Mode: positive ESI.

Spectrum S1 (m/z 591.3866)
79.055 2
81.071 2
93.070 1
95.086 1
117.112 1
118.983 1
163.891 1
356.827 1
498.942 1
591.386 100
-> Unknown. CE 27.5.

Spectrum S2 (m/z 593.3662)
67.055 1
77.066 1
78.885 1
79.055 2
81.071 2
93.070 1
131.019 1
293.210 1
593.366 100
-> No confident match or formula. CE 27.5.

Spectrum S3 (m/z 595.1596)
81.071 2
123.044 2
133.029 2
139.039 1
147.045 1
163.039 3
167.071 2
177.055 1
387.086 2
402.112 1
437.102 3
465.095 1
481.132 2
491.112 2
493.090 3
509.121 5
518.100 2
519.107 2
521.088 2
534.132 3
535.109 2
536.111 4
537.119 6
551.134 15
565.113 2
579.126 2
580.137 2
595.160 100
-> Likely formula C34H26O10 ([M+H]+, ion C34H27O10+). CE 27.5.
Peaks:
- 81.071: C6H9+
- 123.044: C7H7O2+
- 133.029: C8H5O2+
- 139.039: C7H7O3+
- 147.045: C9H7O2+
- 163.039: C9H7O3+
- 167.071: C9H11O3+
- 177.055: C10H9O3+
- 387.086: C23H15O6+
- 437.102: C27H17O6+
- 491.112: C30H19O7+
- 518.100: C31H18O8+•
- 519.107: C31H19O8+ (C3H8O2 lost)
- 521.088: C30H17O9+ (C4H10O lost)
- 534.132: C32H22O8+•
- 536.111: C31H20O9+•
- 537.119: C31H21O9+ (C3H6O lost)
- 551.134: C32H23O9+ (C2H4O lost)
- 565.113: C32H21O10+ (C2H6 lost)
- 580.137: C33H24O10+•
- 595.160: C34H27O10+ (precursor)

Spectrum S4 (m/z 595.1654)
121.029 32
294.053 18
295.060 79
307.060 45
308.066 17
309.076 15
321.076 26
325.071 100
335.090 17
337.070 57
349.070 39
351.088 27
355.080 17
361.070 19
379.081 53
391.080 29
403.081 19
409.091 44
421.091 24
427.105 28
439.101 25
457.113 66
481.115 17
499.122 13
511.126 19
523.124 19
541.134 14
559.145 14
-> [M+H]+, C27H30O15, O=c1cc(-c2ccc(O)cc2)oc2c(C3OC(CO)C(O)C(O)C3O)c(O)c(C3OC(CO)C(O)C(O)C3O)c(O)c12, Vicenin 2 [level 2] Could also be 5,7-dihydroxy-3-(4-hydroxyphenyl)-6,8-bis[3,4,5-trihydroxy-6-(hydroxymethyl)oxan-2-yl]chromen-4-one (O=c1c(-c2ccc(O)cc2)coc2c(C3OC(CO)C(O)C(O)C3O)c(O)c(C3OC(CO)C(O)C(O)C3O)c(O)c12). CE 27.5.
Peaks:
- 121.029: C7H5O2+
- 294.053: C17H10O5+•
- 295.060: C17H11O5+
- 307.060: C18H11O5+
- 309.076: C18H13O5+
- 321.076: C19H13O5+
- 325.071: C18H13O6+
- 337.070: C19H13O6+
- 457.113: C23H21O10+
- 499.122: C25H23O11+ (C2H8O4 lost)
- 523.124: C27H23O11+ (H8O4 lost)
- 541.134: C27H25O12+ (3 H2O lost)
- 559.145: C27H27O13+ (2 H2O lost)

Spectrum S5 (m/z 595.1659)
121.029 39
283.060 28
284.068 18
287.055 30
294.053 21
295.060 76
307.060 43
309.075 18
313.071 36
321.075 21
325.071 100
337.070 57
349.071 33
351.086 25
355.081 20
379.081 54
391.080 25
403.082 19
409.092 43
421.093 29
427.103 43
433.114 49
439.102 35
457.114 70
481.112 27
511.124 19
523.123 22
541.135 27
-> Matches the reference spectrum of Vicenin 2. Formula C27H30O15, ion [M+H]+, structure O=c1cc(-c2ccc(O)cc2)oc2c(C3OC(CO)C(O)C(O)C3O)c(O)c(C3OC(CO)C(O)C(O)C3O)c(O)c12. CE 27.5.
Peaks:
- 121.029: C7H5O2+
- 283.060: C16H11O5+
- 287.055: C15H11O6+
- 294.053: C17H10O5+•
- 295.060: C17H11O5+
- 307.060: C18H11O5+
- 309.075: C18H13O5+
- 321.075: C19H13O5+
- 325.071: C18H13O6+
- 337.070: C19H13O6+
- 351.086: C20H15O6+
- 355.081: C19H15O7+
- 427.103: C22H19O9+
- 457.114: C23H21O10+
- 481.112: C25H21O10+
- 511.124: C26H23O11+ (CH8O4 lost)
- 523.123: C27H23O11+ (H8O4 lost)
- 541.135: C27H25O12+ (3 H2O lost)

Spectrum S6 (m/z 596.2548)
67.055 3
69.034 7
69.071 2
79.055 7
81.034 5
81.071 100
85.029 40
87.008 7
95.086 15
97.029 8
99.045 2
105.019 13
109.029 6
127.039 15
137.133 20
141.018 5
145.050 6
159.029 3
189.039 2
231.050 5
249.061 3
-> Likely formula C25H38O15 ([M+NH4]+, ion C25H42NO15+). CE 27.5.
Peaks:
- 69.034: C4H5O+
- 79.055: C6H7+
- 81.034: C5H5O+
- 81.071: C6H9+
- 85.029: C4H5O2+
- 87.008: C3H3O3+
- 95.086: C7H11+
- 97.029: C5H5O2+
- 105.019: C3H5O4+
- 109.029: C6H5O2+
- 127.039: C6H7O3+
- 137.133: C10H17+
- 141.018: C6H5O4+
- 145.050: C6H9O4+
- 231.050: C9H11O7+

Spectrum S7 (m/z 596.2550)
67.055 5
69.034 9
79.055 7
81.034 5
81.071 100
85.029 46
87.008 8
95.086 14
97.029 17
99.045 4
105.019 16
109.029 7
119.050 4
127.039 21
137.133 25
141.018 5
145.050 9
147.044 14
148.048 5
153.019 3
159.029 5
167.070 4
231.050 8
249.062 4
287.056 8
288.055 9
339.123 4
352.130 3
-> Likely formula C25H38O15 ([M+NH4]+, ion C25H42NO15+). CE 27.5.
Peaks:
- 67.055: C5H7+
- 69.034: C4H5O+
- 79.055: C6H7+
- 81.034: C5H5O+
- 81.071: C6H9+
- 85.029: C4H5O2+
- 87.008: C3H3O3+
- 95.086: C7H11+
- 97.029: C5H5O2+
- 105.019: C3H5O4+
- 109.029: C6H5O2+
- 127.039: C6H7O3+
- 137.133: C10H17+
- 141.018: C6H5O4+
- 145.050: C6H9O4+
- 147.044: C9H7O2+
- 159.029: C6H7O5+
- 167.070: C9H11O3+
- 231.050: C9H11O7+
- 288.055: C7H14NO11+

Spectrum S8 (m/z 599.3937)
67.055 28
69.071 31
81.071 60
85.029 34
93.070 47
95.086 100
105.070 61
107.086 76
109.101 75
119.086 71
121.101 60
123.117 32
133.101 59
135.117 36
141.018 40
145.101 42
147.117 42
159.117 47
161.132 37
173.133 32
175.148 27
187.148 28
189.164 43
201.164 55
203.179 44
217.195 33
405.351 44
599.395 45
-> The ion is C36H55O7+. CE 27.5.
Peaks:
- 67.055: C5H7+
- 69.071: C5H9+
- 81.071: C6H9+
- 85.029: C4H5O2+
- 93.070: C7H9+
- 95.086: C7H11+
- 105.070: C8H9+
- 107.086: C8H11+
- 109.101: C8H13+
- 119.086: C9H11+
- 121.101: C9H13+
- 123.117: C9H15+
- 133.101: C10H13+
- 135.117: C10H15+
- 141.018: C6H5O4+
- 145.101: C11H13+
- 147.117: C11H15+
- 159.117: C12H15+
- 161.132: C12H17+
- 173.133: C13H17+
- 175.148: C13H19+
- 187.148: C14H19+
- 189.164: C14H21+
- 201.164: C15H21+
- 203.179: C15H23+
- 217.195: C16H25+
- 405.351: C30H45+
- 599.395: C36H55O7+ (precursor)

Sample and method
Organism listed for the study: Indigofera bungeana
Mass spectrometer: Q Exactive
Study: Reference metabolome of Indigofera bungeana, several tissues, redundant spectra removed
